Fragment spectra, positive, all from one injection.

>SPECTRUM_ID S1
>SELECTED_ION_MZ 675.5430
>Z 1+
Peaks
(86.096;100) = C5H12N+
(125.000;61) = C2H6O4P+
(184.073;999) = C5H15NO4P+
$$$$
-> Fragments are those of a sphingomyelin. Mass fits SM 32:1;O2, C37H75N2O6P, as [M+H]+. tR 1.2 min. CE 35.

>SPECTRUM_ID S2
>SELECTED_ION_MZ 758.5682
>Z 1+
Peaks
(86.096;113) = C5H12N+
(125.000;73) = C2H6O4P+
(184.073;999) = C5H15NO4P+
(185.076;53)
$$$$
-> Fragments are those of a phosphatidylcholine. Mass fits PC 34:2, C42H80NO8P, as [M+H]+. tR 1.2 min. CE 35.

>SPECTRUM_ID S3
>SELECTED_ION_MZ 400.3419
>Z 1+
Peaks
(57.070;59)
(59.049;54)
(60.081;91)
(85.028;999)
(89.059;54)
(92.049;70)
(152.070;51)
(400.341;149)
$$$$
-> No confident match or formula. tR 1.2 min. CE 35.

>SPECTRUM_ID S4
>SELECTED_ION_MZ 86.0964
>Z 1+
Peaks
(44.049;33) = C2H6N+
(56.049;26) = C3H6N+
(58.065;425) = C3H8N+
(71.073;34)
(86.096;999) = C5H12N+ (precursor)
$$$$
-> Composition C5H12N+; not identified further. Possibly formed in the source. tR 1.2 min. CE 35.

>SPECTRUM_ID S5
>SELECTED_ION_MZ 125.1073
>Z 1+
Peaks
(41.038;98) = C3H5+
(42.034;149) = C2H4N+
(51.001;26)
(57.070;211) = C4H9+
(69.044;534) = C3H5N2+
(79.054;24) = C6H7+
(82.052;29)
(84.044;57)
(95.060;101) = C5H7N2+
(96.068;26)
(109.076;238) = C6H9N2+
(110.083;191)
(117.890;25)
(125.107;999) = C7H13N2+ (precursor)
$$$$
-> Composition C7H13N2+; not identified further. Likely class: Azoles. tR 1.2 min. CE 35.

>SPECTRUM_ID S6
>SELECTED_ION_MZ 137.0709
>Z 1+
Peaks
(41.038;62) = C3H5+
(42.034;100) = C2H4N+
(44.013;45) = CH2NO+
(44.049;41) = C2H6N+
(65.038;999) = C5H5+
(67.041;70)
(67.054;266) = C5H7+
(68.049;69) = C4H6N+
(80.049;140) = C5H6N+
(82.028;96) = C4H4NO+
(82.065;253) = C5H8N+
(83.036;193)
(92.049;752) = C6H6N+
(94.065;158) = C6H8N+
(108.068;72)
(109.076;321) = C6H9N2+
(110.060;231) = C6H8NO+
(120.044;79) = C7H6NO+
(137.070;640) = C7H9N2O+ (precursor)
$$$$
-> Composition C7H9N2O+; not identified further. tR 1.2 min. CE 35.

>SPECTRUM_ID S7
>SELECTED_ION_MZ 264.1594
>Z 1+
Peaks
(70.065;72) = C4H8N+
(88.075;534) = C4H10NO+
(109.064;73) = C7H9O+
(121.064;276) = C8H9O+
(128.107;297) = C7H14NO+
(149.096;999) = C10H13O+
(264.159;149) = C15H22NO3+ (precursor)
$$$$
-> Composition C15H22NO3+; not identified further. Likely class: Organooxygen compounds. tR 1.2 min. CE 35.

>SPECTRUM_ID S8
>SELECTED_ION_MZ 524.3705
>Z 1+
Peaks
(86.096;153) = C5H12N+
(104.107;498) = C5H14NO+
(125.000;70) = C2H6O4P+
(184.073;999) = C5H15NO4P+
(524.370;91) = C26H55NO7P+ (precursor)
$$$$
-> lysophosphatidylcholine; LPC 18:0; C26H54NO7P; [M+H]+. Branching and the place of the chain on the backbone are not determined. tR 1.3 min. CE 35.

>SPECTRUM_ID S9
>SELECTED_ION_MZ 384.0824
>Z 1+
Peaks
(87.044;42)
(102.091;133)
(107.073;104) = C7H9N+•
(138.055;999) = C7H8NO2+
(153.078;198) = C8H11NO2+•
(168.065;45)
(200.037;511)
$$$$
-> Pantoprazole, C16H15F2N3O4S, [M+H]+, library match (level 2). SMILES S(=O)(Cc1nccc(OC)c1OC)c1nc2ccc(OC(F)F)cc2[nH]1. Class: Organoheterocyclic compounds > Benzimidazoles. tR 1.3 min. CE 35.

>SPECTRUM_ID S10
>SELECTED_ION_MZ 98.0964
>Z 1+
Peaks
(41.038;101) = C3H5+
(42.034;82) = C2H4N+
(43.054;13) = C3H7+
(44.049;22) = C2H6N+
(49.064;13)
(51.969;13)
(55.054;34) = C4H7+
(56.049;177) = C3H6N+
(57.044;54)
(68.049;83) = C4H6N+
(69.033;21)
(69.057;87)
(69.070;39) = C5H9+
(70.065;150) = C4H8N+
(81.070;25) = C6H9+
(82.065;83) = C5H8N+
(83.073;135)
(96.081;19)
(98.096;999) = C6H12N+ (precursor)
$$$$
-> Composition C6H12N+; not identified further. tR 1.3 min. CE 35.

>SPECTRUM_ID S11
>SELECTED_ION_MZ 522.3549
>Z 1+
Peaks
(86.096;149) = C5H12N+
(104.107;446) = C5H14NO+
(125.000;75) = C2H6O4P+
(184.073;999) = C5H15NO4P+
(522.354;74) = C26H53NO7P+ (precursor)
$$$$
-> Fragments are those of a lysophosphatidylcholine. Mass fits LPC 18:1, C26H52NO7P, as [M+H]+. tR 1.3 min. CE 35.

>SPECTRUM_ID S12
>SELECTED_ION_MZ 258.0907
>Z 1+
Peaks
(59.060;91) = C2H7N2+
(65.038;109) = C5H5+
(68.049;48) = C4H6N+
(85.076;260) = C4H9N2+
(92.049;999) = C6H6N+
(103.086;722) = C4H11N2O+
(108.044;907) = C6H6NO+
(110.060;120) = C6H8NO+
(156.011;847) = C6H6NO2S+
(258.090;55) = C10H16N3O3S+ (precursor)
$$$$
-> Likely formula C10H15N3O3S ([M+H]+, ion C10H16N3O3S+). Likely class: Benzene and substituted derivatives. tR 1.3 min. CE 35.

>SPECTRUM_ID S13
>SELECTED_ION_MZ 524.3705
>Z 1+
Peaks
(86.096;151) = C5H12N+
(104.107;493) = C5H14NO+
(105.110;102)
(125.000;76) = C2H6O4P+
(184.073;999) = C5H15NO4P+
(185.077;215)
$$$$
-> [M+H]+ of LPC 18:0, C26H54NO7P (rule-based lipid annotation). The spectrum gives chain length, not branching or attachment site. tR 1.3 min. CE 35.

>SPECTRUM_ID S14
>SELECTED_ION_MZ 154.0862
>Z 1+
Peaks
(41.038;253) = C3H5+
(55.054;43) = C4H7+
(58.065;149) = C3H8N+
(69.033;784) = C4H5O+
(98.096;130) = C6H12N+
(126.091;999) = C7H12NO+
$$$$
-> Composition C8H12NO2+; not identified further. Likely class: Carboxylic acids and derivatives. tR 1.3 min. CE 35.

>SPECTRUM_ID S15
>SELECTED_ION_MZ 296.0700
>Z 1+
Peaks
(65.038;499) = C5H5+
(66.042;211)
(92.049;85) = C6H6N+
(93.033;228) = C6H5O+
(93.052;78)
(93.057;202) = C6H7N+•
(94.037;109)
(94.060;106)
(94.065;80) = C6H8N+
(99.055;144) = C4H7N2O+
(100.058;73)
(107.068;58)
(108.044;504) = C6H6NO+
(109.047;428)
(126.975;62)
(134.059;693) = C8H8NO+
(135.063;999)
(136.075;214) = C8H10NO+
(137.079;320)
(147.074;91)
(148.081;69)
(161.090;174)
(184.115;70)
(189.085;148)
(198.021;132) = C8H8NO3S+
(199.024;102)
(276.811;64)
$$$$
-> [M+H]+ of C12H13N3O4S: Acetyl-sulfamethoxazole, CC(=O)Nc1ccc(S(=O)(=O)Nc2cc(C)on2)cc1, or an isomer much like it. Likely class: Benzene and substituted derivatives. tR 1.3 min. CE 35.
Chance of each structure for C12H13N3O4S [M+H]+: Acetyl-sulfamethoxazole, CC(=O)Nc1ccc(S(=O)(=O)Nc2cc(C)on2)cc1, p=0.42; other, p=0.58

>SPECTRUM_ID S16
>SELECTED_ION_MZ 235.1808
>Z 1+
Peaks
(58.065;45) = C3H8N+
(86.096;999) = C5H12N+
(87.099;505)
$$$$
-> Likely formula C14H22N2O ([M+H]+, ion C14H23N2O+). Likely class: Benzene and substituted derivatives. tR 1.3 min. CE 35.

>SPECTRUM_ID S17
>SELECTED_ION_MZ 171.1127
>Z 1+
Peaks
(41.038;56) = C3H5+
(58.065;54) = C3H8N+
(69.033;264) = C4H5O+
(98.096;60) = C6H12N+
(126.091;999) = C7H12NO+
$$$$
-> C8H14N2O2, seen as [M+H]+. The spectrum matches Levetiracetam, CCC(C(N)=O)N1CCCC1=O (MSI level 2). Compound class: Organic acids and derivatives / Carboxylic acids and derivatives. tR 1.3 min. CE 35.

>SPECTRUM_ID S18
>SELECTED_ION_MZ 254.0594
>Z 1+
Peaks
(57.070;57) = C4H9+
(65.038;150) = C5H5+
(80.049;43) = C5H6N+
(81.070;42) = C6H9+
(87.044;53) = C4H7O2+
(92.049;999) = C6H6N+
(93.057;313) = C6H7N+•
(95.085;41) = C7H11+
(99.055;257) = C4H7N2O+
(108.044;941) = C6H6NO+
(110.060;150) = C6H8NO+
(147.079;86)
(156.011;412) = C6H6NO2S+
(160.087;58) = C9H10N3+
(254.060;51) = C10H12N3O3S+ (precursor)
$$$$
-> Likely formula C10H11N3O3S ([M+H]+, ion C10H12N3O3S+). Likely class: Benzene and substituted derivatives. tR 1.3 min. CE 35.

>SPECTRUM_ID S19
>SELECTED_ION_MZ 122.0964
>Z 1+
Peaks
(41.038;32) = C3H5+
(42.034;11) = C2H4N+
(53.038;66) = C4H5+
(55.054;10) = C4H7+
(65.038;14) = C5H5+
(66.046;11)
(77.038;15) = C6H5+
(79.054;205) = C6H7+
(81.070;53) = C6H9+
(94.065;9) = C6H8N+
(95.049;22)
(106.065;32) = C7H8N+
(107.073;58) = C7H9N+•
(122.096;999) = C8H12N+ (precursor)
$$$$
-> Likely formula C8H11N ([M+H]+, ion C8H12N+). Likely class: Pyridines and derivatives. tR 1.3 min. CE 35.
Chance of each structure for C8H11N [M+H]+: 2,4,6-Trimethylpyridine, Cc1cc(C)nc(C)c1, p=0.37; 2,3,6-trimethylpyridine, Cc1ccc(C)c(C)n1, p=0.15; other, p=0.48

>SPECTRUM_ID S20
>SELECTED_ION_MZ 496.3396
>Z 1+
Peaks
(86.096;144) = C5H12N+
(104.107;314) = C5H14NO+
(125.000;69) = C2H6O4P+
(184.073;999) = C5H15NO4P+
(496.339;57) = C24H51NO7P+ (precursor)
$$$$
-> Lipid: LPC 16:0 (C24H50NO7P, [M+H]+). The spectrum gives chain length, not branching or attachment site. tR 1.3 min. CE 35.

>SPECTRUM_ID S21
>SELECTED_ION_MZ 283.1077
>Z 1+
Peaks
(55.018;211) = C3H3O+
(67.054;157) = C5H7+
(94.065;74) = C6H8N+
(122.060;87) = C7H8NO+
(167.072;87)
(168.080;88) = C12H10N+
(170.083;154) = C11H10N2+•
(170.096;95) = C12H12N+
(182.096;60) = C13H12N+
(184.099;70)
(185.107;103) = C12H13N2+
(197.070;163) = C12H9N2O+
(198.078;323) = C12H10N2O+•
(198.091;60) = C13H12NO+
(210.091;70) = C14H12NO+
(211.086;138) = C13H11N2O+
(212.094;271) = C13H12N2O+•
(212.106;55) = C14H14NO+
(213.102;351) = C13H13N2O+
(225.065;113) = C13H9N2O2+
(226.073;330) = C13H10N2O2+•
(227.117;103) = C14H15N2O+
(229.097;103) = C13H13N2O2+
(239.081;54) = C14H11N2O2+
(240.089;181) = C14H12N2O2+•
(241.097;999) = C14H13N2O2+
(255.112;194) = C15H15N2O2+
(283.107;448) = C16H15N2O3+ (precursor)
$$$$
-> Composition C16H15N2O3+; not identified further. tR 1.3 min. CE 35.

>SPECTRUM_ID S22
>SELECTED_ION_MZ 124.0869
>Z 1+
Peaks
(42.034;999) = C2H4N+
(66.033;98) = C4H4N+
(83.060;542) = C4H7N2+
(124.086;800) = C6H10N3+ (precursor)
$$$$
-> Composition C6H10N3+; not identified further. tR 1.3 min. CE 35.

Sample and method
Source: Homo sapiens
Instrument: Thermo Orbitrap Fusion Lumos Tribrid
Sample: method: HILIC positive; clinical group: leukemia, long-term responder to CD19 CAR T therapy; material: bone marrow serum; treatment: CD19 CAR T cell therapy; time: day 28 after CAR T infusion; sample source: Bone marrow serum
Title: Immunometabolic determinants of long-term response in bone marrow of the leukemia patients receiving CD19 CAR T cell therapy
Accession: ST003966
